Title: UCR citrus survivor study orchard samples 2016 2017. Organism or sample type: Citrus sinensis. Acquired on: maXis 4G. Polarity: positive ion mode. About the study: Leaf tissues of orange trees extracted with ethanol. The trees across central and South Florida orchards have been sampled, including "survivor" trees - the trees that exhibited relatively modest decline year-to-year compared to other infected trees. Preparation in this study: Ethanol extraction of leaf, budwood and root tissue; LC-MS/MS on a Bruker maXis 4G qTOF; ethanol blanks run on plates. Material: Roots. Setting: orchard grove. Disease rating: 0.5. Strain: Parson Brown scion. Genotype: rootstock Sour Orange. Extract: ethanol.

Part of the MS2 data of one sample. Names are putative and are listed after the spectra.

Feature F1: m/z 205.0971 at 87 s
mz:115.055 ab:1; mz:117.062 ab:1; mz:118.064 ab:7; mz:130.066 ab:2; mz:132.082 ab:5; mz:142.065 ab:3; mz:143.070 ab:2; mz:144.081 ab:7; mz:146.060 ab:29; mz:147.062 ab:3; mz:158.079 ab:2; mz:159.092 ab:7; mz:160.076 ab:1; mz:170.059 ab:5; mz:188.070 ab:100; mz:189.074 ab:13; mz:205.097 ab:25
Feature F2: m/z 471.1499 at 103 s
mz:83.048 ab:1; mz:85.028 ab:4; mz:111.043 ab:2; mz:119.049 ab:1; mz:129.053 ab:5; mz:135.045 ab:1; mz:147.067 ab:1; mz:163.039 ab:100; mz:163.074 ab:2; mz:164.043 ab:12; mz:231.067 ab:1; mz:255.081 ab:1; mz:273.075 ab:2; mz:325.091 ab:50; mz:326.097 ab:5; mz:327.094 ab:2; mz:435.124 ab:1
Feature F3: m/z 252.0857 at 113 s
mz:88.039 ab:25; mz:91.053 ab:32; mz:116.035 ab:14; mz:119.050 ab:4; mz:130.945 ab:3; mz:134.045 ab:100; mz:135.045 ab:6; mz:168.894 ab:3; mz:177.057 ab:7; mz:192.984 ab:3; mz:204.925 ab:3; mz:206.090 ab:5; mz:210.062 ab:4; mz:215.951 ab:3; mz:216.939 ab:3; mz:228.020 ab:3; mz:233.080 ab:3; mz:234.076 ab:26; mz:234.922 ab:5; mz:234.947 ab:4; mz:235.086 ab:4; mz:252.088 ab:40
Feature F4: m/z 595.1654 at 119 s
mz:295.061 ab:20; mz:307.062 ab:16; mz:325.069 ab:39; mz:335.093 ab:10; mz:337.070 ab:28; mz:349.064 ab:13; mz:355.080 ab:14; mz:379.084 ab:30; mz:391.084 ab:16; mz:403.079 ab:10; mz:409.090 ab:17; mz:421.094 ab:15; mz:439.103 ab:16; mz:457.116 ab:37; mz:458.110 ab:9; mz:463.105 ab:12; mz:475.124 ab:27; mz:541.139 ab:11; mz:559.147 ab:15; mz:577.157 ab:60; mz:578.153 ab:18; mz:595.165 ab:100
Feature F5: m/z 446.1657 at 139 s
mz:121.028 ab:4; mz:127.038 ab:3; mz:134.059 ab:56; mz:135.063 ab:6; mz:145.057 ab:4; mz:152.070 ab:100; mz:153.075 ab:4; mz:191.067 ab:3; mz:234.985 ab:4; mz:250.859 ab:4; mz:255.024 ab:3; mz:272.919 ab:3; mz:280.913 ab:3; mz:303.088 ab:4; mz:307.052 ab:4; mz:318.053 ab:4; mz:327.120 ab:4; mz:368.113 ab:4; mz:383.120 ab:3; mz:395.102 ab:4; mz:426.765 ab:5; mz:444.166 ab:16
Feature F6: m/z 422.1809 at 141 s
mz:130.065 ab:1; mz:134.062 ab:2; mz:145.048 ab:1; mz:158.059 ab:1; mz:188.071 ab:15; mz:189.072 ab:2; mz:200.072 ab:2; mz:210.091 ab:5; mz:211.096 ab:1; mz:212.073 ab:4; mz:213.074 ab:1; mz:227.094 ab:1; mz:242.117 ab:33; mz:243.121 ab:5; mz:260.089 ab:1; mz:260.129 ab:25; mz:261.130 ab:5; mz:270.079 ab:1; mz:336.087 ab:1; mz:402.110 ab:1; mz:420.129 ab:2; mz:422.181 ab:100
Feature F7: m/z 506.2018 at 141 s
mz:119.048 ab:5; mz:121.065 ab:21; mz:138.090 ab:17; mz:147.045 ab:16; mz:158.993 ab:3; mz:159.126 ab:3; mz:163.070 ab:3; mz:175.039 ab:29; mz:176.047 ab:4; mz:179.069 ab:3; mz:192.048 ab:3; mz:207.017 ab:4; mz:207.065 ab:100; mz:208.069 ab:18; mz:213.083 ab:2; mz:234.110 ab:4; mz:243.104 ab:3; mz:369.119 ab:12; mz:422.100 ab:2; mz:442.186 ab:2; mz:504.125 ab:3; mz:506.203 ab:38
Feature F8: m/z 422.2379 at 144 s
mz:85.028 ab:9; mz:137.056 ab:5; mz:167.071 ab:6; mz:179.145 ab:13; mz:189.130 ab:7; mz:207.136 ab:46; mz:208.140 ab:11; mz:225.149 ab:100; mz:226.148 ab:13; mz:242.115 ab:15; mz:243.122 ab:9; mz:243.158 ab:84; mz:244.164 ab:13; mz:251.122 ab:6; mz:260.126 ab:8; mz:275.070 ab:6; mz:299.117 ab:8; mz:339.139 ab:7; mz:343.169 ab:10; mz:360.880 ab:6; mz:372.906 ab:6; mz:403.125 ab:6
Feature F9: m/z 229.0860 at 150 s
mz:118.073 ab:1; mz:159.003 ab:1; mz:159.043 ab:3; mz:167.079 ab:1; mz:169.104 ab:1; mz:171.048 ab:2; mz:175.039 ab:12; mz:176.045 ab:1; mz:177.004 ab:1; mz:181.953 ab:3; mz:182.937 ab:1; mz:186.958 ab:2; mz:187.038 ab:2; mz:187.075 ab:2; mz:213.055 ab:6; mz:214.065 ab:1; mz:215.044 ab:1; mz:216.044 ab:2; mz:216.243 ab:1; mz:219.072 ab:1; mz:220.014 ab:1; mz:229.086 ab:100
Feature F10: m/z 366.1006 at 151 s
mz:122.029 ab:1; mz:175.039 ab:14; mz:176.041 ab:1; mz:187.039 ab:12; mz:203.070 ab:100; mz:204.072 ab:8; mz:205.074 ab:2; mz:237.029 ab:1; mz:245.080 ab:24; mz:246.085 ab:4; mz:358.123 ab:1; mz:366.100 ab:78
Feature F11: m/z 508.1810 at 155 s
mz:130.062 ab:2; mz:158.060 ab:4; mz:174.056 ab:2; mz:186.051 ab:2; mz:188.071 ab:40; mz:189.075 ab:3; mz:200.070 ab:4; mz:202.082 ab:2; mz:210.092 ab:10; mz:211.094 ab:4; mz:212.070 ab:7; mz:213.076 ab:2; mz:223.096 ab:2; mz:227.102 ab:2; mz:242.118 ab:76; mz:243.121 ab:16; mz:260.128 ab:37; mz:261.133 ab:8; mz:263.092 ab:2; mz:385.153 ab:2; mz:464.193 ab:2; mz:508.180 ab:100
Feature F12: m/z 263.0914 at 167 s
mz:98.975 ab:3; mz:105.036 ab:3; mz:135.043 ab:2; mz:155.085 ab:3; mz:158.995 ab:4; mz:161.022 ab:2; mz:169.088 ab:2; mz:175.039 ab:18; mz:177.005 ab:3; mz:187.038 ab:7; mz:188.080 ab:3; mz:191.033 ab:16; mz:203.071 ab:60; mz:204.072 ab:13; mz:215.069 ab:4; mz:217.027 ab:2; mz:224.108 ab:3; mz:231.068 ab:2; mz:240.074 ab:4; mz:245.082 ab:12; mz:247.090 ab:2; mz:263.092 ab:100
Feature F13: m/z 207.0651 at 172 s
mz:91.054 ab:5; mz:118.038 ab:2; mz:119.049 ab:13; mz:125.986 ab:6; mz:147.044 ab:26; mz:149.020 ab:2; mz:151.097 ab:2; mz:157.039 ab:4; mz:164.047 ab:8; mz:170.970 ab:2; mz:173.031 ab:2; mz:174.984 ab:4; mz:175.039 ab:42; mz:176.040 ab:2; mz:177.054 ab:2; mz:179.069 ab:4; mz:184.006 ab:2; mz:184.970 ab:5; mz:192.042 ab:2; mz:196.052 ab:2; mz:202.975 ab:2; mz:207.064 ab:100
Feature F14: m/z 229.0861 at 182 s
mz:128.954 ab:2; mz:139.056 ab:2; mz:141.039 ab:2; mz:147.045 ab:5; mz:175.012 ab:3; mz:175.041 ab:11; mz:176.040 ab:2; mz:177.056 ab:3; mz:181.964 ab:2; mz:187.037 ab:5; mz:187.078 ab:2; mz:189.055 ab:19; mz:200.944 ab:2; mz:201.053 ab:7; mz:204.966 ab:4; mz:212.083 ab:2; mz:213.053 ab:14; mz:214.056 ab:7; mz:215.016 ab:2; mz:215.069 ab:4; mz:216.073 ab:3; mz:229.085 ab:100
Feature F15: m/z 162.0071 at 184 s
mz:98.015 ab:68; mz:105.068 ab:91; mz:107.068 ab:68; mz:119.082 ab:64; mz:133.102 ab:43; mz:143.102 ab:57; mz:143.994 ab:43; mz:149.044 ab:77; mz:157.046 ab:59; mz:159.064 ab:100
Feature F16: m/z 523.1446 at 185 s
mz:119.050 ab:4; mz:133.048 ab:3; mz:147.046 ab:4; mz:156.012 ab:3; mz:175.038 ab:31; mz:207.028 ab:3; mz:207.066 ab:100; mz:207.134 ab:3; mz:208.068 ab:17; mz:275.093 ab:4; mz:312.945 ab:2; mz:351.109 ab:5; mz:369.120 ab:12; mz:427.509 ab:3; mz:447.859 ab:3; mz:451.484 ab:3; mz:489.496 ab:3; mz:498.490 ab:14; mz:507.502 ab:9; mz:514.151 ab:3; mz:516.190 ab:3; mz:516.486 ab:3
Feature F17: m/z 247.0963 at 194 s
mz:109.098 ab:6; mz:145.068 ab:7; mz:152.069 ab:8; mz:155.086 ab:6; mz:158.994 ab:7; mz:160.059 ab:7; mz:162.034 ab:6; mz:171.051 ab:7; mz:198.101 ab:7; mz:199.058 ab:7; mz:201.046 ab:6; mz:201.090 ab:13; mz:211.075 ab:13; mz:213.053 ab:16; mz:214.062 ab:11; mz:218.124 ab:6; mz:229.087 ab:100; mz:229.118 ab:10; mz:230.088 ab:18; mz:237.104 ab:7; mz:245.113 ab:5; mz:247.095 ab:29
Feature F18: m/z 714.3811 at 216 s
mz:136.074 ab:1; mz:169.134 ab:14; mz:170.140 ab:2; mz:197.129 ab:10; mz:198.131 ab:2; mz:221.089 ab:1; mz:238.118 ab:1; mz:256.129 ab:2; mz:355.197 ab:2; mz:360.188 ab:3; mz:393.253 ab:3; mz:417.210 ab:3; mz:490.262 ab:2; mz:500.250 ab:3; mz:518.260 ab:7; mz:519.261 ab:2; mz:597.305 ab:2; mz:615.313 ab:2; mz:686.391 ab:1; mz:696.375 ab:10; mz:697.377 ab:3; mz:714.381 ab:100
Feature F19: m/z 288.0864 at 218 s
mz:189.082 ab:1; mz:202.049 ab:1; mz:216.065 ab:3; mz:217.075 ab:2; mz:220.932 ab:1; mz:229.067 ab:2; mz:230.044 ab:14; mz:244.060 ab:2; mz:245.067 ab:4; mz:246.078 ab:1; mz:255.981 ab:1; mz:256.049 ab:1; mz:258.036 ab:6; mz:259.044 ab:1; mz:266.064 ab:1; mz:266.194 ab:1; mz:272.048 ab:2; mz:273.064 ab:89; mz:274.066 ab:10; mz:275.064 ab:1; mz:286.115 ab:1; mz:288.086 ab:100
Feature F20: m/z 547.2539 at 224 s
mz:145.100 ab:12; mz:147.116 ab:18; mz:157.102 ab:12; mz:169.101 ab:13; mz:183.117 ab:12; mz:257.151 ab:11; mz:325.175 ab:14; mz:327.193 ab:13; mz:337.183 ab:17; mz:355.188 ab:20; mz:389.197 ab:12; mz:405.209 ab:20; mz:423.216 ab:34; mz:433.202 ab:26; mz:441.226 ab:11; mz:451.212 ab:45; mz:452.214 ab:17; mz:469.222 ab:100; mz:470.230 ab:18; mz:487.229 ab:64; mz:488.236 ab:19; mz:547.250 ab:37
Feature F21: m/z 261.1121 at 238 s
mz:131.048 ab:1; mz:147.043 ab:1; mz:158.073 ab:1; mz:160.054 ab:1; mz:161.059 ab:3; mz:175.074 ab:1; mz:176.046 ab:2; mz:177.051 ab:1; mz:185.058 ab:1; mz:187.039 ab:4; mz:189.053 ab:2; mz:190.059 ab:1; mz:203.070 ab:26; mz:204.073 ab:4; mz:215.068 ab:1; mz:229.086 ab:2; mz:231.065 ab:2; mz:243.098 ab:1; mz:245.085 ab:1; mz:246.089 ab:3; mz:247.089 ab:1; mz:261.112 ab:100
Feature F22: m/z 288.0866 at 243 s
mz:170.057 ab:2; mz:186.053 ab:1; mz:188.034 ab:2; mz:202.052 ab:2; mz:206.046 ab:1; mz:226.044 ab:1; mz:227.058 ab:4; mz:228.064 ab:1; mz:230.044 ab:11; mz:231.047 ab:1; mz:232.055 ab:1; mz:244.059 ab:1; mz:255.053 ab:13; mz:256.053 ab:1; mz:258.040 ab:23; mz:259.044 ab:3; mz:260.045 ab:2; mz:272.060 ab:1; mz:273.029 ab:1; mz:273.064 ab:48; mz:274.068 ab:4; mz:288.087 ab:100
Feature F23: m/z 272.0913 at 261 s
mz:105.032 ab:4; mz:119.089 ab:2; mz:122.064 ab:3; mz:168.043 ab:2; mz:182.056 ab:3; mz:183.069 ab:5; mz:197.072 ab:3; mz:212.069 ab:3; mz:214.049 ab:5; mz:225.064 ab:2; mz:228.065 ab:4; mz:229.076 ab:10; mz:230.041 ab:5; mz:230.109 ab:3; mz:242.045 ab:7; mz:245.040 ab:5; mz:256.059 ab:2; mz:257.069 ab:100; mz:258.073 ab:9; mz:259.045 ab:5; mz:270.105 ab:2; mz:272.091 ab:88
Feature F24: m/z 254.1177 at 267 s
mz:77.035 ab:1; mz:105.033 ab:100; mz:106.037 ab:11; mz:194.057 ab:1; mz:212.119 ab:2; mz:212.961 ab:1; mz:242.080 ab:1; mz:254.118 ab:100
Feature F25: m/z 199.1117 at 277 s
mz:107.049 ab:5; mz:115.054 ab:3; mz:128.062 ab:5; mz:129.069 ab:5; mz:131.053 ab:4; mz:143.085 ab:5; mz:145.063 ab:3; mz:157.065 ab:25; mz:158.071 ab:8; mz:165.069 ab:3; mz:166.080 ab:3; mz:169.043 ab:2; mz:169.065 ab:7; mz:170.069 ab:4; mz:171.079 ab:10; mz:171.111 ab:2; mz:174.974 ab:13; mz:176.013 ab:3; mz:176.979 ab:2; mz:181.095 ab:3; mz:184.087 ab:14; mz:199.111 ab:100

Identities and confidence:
F1 (205.0971): C11H12N2O2, seen as [M+H]+. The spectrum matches Tryptophan, NC(Cc1c[nH]c2ccccc12)C(=O)O (MSI level 2). The isomer O=C(O)CNCc1c[nH]c2ccccc12 fits about as well. Belongs to Organoheterocyclic compounds / Indoles and derivatives.
Peaks:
115.055 C9H7+ (C2H6N2O2 lost)
118.064 C8H8N+ (C3H5NO2 lost)
130.066 C9H8N+ (C2H5NO2 lost)
132.082 C9H10N+ (C2H3NO2 lost)
142.065 C10H8N+ (CH5NO2 lost)
144.081 C10H10N+ (CH3NO2 lost)
146.060 C9H8NO+ (C2H5NO lost)
159.092 C10H11N2+ (CH2O2 lost)
160.076 C10H10NO+ (CH3NO lost)
170.059 C11H8NO+ (H2O + NH3 lost)
188.070 C11H10NO2+ (NH3 lost)
205.097 precursor
F2 (471.1499): Ion C21H27O12+, likely [M+H]+ of C21H26O12; structure open. Confidence 0.98.
Structure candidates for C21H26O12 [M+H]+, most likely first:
CC1OC(OCC2OC(Oc3ccc4ccc(=O)oc4c3)C(O)C(O)C2O)C(O)C(O)C1O (43%)
CC1OC(OC2C(Oc3ccc4ccc(=O)oc4c3)OC(CO)C(O)C2O)C(O)C(O)C1O (6%)
not listed (51%)
Peaks:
129.053 C6H9O3+
163.039 C9H7O3+
325.091 C15H17O8+ (C6H10O4 lost)
F3 (252.0857): Formula C12H13NO5, ion [M+H]+. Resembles Phenylacetylaspartic acid (O=C(O)CC(NC(=O)Cc1ccccc1)C(=O)O) but not peak for peak; possibly an isomer. Compound class: Organic acids and derivatives > Carboxylic acids and derivatives.
Peaks:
88.039 C3H6NO2+ (C9H8O3 lost)
91.053 C7H7+ (C5H7NO5 lost)
116.035 C4H6NO3+ (C8H8O2 lost)
134.045 C4H8NO4+ (C8H6O lost)
234.076 C12H12NO4+ (H2O lost)
252.088 precursor
F4 (595.1654): [M+H]+ of Vicenin 2 (C27H30O15); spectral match. O=c1cc(-c2ccc(O)cc2)oc2c(C3OC(CO)C(O)C(O)C3O)c(O)c(C3OC(CO)C(O)C(O)C3O)c(O)c12. Class: Phenylpropanoids and polyketides / Flavonoids.
Peaks:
295.061 C17H11O5+
307.062 C18H11O5+
325.069 C18H13O6+
335.093 C20H15O5+
337.070 C19H13O6+
355.080 C19H15O7+
379.084 C14H19O12+
391.084 C15H19O12+
421.094 C16H21O13+ (C11H10O2 lost)
475.124 C23H23O11+ (C4H8O4 lost)
559.147 C27H27O13+ (2 H2O lost)
577.157 C27H29O14+ (H2O lost)
595.165 precursor
F5 (446.1657): Ion C19H28NO11+, likely [M+H]+ of C19H27NO11; structure open.
Structure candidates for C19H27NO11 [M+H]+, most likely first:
Lucuminamide, NC(=O)C(OC1OC(COC2OCC(O)C(O)C2O)C(O)C(O)C1O)c1ccccc1 (20%)
not listed (80%)
Peaks:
134.059 C8H8NO+
152.070 C8H10NO2+
F6 (422.1809): Ion C21H28NO8+, likely [M+H]+ of C21H27NO8; structure open. Class: Quinolines and derivatives. Confidence 0.93.
Structure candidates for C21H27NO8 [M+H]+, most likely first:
COc1c2c(nc3ccccc13)OC(C)(C)C(OC1OC(CO)C(O)C(O)C1O)C2 (in silico) (12%)
not listed (88%)
Peaks:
158.059 C10H8NO+
188.071 C11H10NO2+
200.072 C12H10NO2+
210.091 C14H12NO+
242.117 C15H16NO2+ (C6H12O6 lost)
260.129 C15H18NO3+ (C6H10O5 lost)
422.181 precursor
F7 (506.2018): Ion C25H32NO10+, likely [M+H]+ of C25H31NO10; structure open.
Structure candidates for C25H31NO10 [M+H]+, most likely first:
COc1cc(C=CC(=O)OCC2OC(Oc3ccc(CCN)cc3)C(O)C(O)C2O)cc(OC)c1O (in silico) (19%)
not listed (81%)
Peaks:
119.048 C8H7O+
121.065 C8H9O+
138.090 C8H12NO+
147.045 C9H7O2+
175.039 C10H7O3+
207.065 C11H11O4+
369.119 C17H21O9+ (C8H11NO lost)
506.203 precursor
F8 (422.2379): Ion C19H36NO9+, likely [M+NH4]+ of C19H32O9; structure open.
Peaks:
85.028 C4H5O2+
167.071 C9H11O3+
207.136 C13H19O2+
225.149 C13H21O3+ (C6H15NO6 lost)
243.122 C12H19O5+ (C7H17NO4 lost)
243.158 C13H23O4+ (C6H13NO5 lost)
F9 (229.0860): Ion formula C14H13O3+; adduct and structure open. Class: Coumarins and derivatives.
Structure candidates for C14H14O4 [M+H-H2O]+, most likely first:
Marmesin, CC(C)(O)C1Cc2cc3ccc(=O)oc3cc2O1 (25%)
not listed (75%)
Peaks:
159.043 C10H7O2+ (C4H6O lost)
175.039 C10H7O3+ (C4H6 lost)
187.038 C11H7O3+ (C3H6 lost)
187.075 C12H11O2+ (C2H2O lost)
213.055 C13H9O3+ (CH4 lost)
229.086 precursor
F10 (366.1006): Ion formula C17H20NO6S+; adduct and structure open. Class: Coumarins and derivatives.
Peaks:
175.039 C10H7O3+ (C7H13NO3S lost)
187.039 C11H7O3+ (C6H13NO3S lost)
203.070 C12H11O3+ (C5H9NO3S lost)
245.080 C14H13O4+ (C3H7NO2S lost)
366.100 precursor
F11 (508.1810): Ion C24H30NO11+, likely [M+H]+ of C24H29NO11; structure open. Class: Quinolines and derivatives.
Peaks:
158.060 C10H8NO+
188.071 C11H10NO2+
200.070 C12H10NO2+
210.092 C14H12NO+
212.070 C13H10NO2+
242.118 C15H16NO2+
260.128 C15H18NO3+
508.180 precursor
F12 (263.0914): Ion C14H15O5+, likely [M+H]+ of C14H14O5; structure open. Class: Coumarins and derivatives. Confidence 0.95.
Structure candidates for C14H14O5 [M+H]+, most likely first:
Khellactone, CC1(C)Oc2ccc3ccc(=O)oc3c2C(O)C1O (30%)
CC1(C)Oc2c(ccc3ccc(=O)oc23)C(O)C1O (13%)
CC1(C)Oc2cc3oc(=O)ccc3cc2C(O)C1O (6%)
CC1(C)Oc2ccc3c(=O)ccoc3c2C(O)C1O (5%)
not listed (46%)
Peaks:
155.085 C12H11+ (C2H4O5 lost)
175.039 C10H7O3+ (C4H8O2 lost)
187.038 C11H7O3+ (C3H8O2 lost)
191.033 C10H7O4+ (C4H8O lost)
203.071 C12H11O3+ (C2H4O2 lost)
215.069 C13H11O3+ (CH4O2 lost)
245.082 C14H13O4+ (H2O lost)
263.092 precursor
F13 (207.0651): Ion formula C11H11O4+; adduct and structure open. Class: Cinnamic acids and derivatives. Confidence 1.00.
Peaks:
91.054 C7H7+ (C4H4O4 lost)
119.049 C8H7O+ (C3H4O3 lost)
147.044 C9H7O2+ (C2H4O2 lost)
175.039 C10H7O3+ (CH4O lost)
177.054 C10H9O3+ (CH2O lost)
179.069 C10H11O3+ (CO lost)
207.064 precursor
F14 (229.0861): Ion formula C14H13O3+; adduct and structure open. Class: Coumarins and derivatives.
Structure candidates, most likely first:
Marmesin, CC(C)(O)C1Cc2cc3ccc(=O)oc3cc2O1 as [M+H-H2O]+ (10%)
2-prop-1-en-2-yl-2,3-dihydrofuro[2,3-g]chromen-6-one, C=C(C)C1Cc2cc3oc(=O)ccc3cc2O1 as [M+H]+ (9%)
not listed (81%)
Peaks:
147.045 C9H7O2+ (C5H6O lost)
177.056 C10H9O3+ (C4H4 lost)
187.037 C11H7O3+ (C3H6 lost)
189.055 C11H9O3+ (C3H4 lost)
201.053 C12H9O3+ (C2H4 lost)
213.053 C13H9O3+ (CH4 lost)
215.069 C13H11O3+ (CH2 lost)
229.085 precursor
F15 (162.0071): Unassigned.
F16 (523.1446): Ion C24H27O13+, likely [M+H]+ of C24H26O13; structure open. Class: Organooxygen compounds.
Peaks:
175.038 C10H7O3+
207.066 C11H11O4+
351.109 C17H19O8+ (C7H8O5 lost)
369.120 C17H21O9+ (C7H6O4 lost)
F17 (247.0963): Ion formula C14H15O4+; adduct and structure open. Confidence 1.00.
Peaks:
155.086 C12H11+ (C2H4O4 lost)
201.090 C13H13O2+ (CH2O2 lost)
211.075 C14H11O2+ (2 H2O lost)
213.053 C13H9O3+ (CH6O lost)
229.087 C14H13O3+ (H2O lost)
247.095 precursor
F18 (714.3811): Ion C35H52N7O9+, likely [M+H]+ of C35H51N7O9; structure open. Class: Carboxylic acids and derivatives. Confidence 0.97.
Structure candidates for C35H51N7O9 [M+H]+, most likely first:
CC(C)C1NC(=O)C2CCCN2C(=O)C(C(C)C)NC(=O)C2CCCN2C(=O)C(C(C)O)NC(=O)CNC(=O)C(Cc2ccc(O)cc2)NC1=O (in silico) (21%)
not listed (79%)
Peaks:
169.134 C9H17N2O+
197.129 C10H17N2O2+
238.118 C11H16N3O3+
360.188 C14H26N5O6+
500.250 C25H34N5O6+
615.313 C30H43N6O8+ (C5H9NO lost)
686.391 C34H52N7O8+ (CO lost)
696.375 C35H50N7O8+ (H2O lost)
714.381 precursor
F19 (288.0864): Ion C15H14NO5+, likely [M+H]+ of C15H13NO5; structure open. Confidence 0.99.
Peaks:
230.044 C12H8NO4+ (C3H6O lost)
288.086 precursor
F20 (547.2539): Ion formula C29H39O10+; adduct and structure open.
Peaks:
145.100 C11H13+
147.116 C11H15+
157.102 C12H13+
169.101 C13H13+
183.117 C14H15+
257.151 C17H21O2+
327.193 C21H27O3+
337.183 C15H29O8+
355.188 C22H27O4+ (C7H12O6 lost)
389.197 C22H29O6+ (C7H10O4 lost)
423.216 C26H31O5+ (C3H8O5 lost)
433.202 C27H29O5+ (C2H10O5 lost)
441.226 C26H33O6+ (C3H6O4 lost)
451.212 C27H31O6+ (C2H8O4 lost)
469.222 C27H33O7+ (C2H6O3 lost)
487.229 C27H35O8+ (C2H4O2 lost)
547.250 precursor
F21 (261.1121): Ion formula C15H17O4+; adduct and structure open.
Peaks:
131.048 C9H7O+ (C6H10O3 lost)
161.059 C10H9O2+ (C5H8O2 lost)
187.039 C11H7O3+ (C4H10O lost)
189.053 C11H9O3+ (C4H8O lost)
203.070 C12H11O3+ (C3H6O lost)
215.068 C13H11O3+ (C2H6O lost)
229.086 C14H13O3+ (CH4O lost)
231.065 C13H11O4+ (C2H6 lost)
261.112 precursor
F22 (288.0866): Ion C15H14NO5+, likely [M+H]+ of C15H13NO5; structure open. Class: Quinolines and derivatives. Confidence 1.00.
Structure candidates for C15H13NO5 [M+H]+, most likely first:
Citrusinine II, COc1c(O)cc(O)c2c(=O)c3cccc(O)c3n(C)c12 (24%)
COc1c(O)cc(OC)c2c(=O)c3cccc(O)c3[nH]c12 (in silico) (5%)
not listed (71%)
Peaks:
230.044 C12H8NO4+ (C3H6O lost)
258.040 C13H8NO5+ (C2H6 lost)
288.087 precursor
F23 (272.0913): Ion C15H14NO4+, likely [M+H]+ of C15H13NO4; structure open. Confidence 0.95.
Peaks:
105.032 C7H5O+ (C8H9NO3 lost)
214.049 C12H8NO3+ (C3H6O lost)
242.045 C13H8NO4+ (C2H6 lost)
272.091 precursor
F24 (254.1177): Ion formula C16H16NO2+; adduct and structure open. Confidence 0.98.
Peaks:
105.033 C7H5O+ (C9H11NO lost)
254.118 precursor
F25 (199.1117): Ion formula C14H15O+; adduct and structure open.
Peaks:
107.049 C7H7O+ (C7H8 lost)
115.054 C9H7+ (C5H8O lost)
129.069 C10H9+ (C4H6O lost)
143.085 C11H11+ (C3H4O lost)
157.065 C11H9O+ (C3H6 lost)
165.069 C13H9+ (CH6O lost)
169.065 C12H9O+ (C2H6 lost)
171.079 C12H11O+ (C2H4 lost)
199.111 precursor
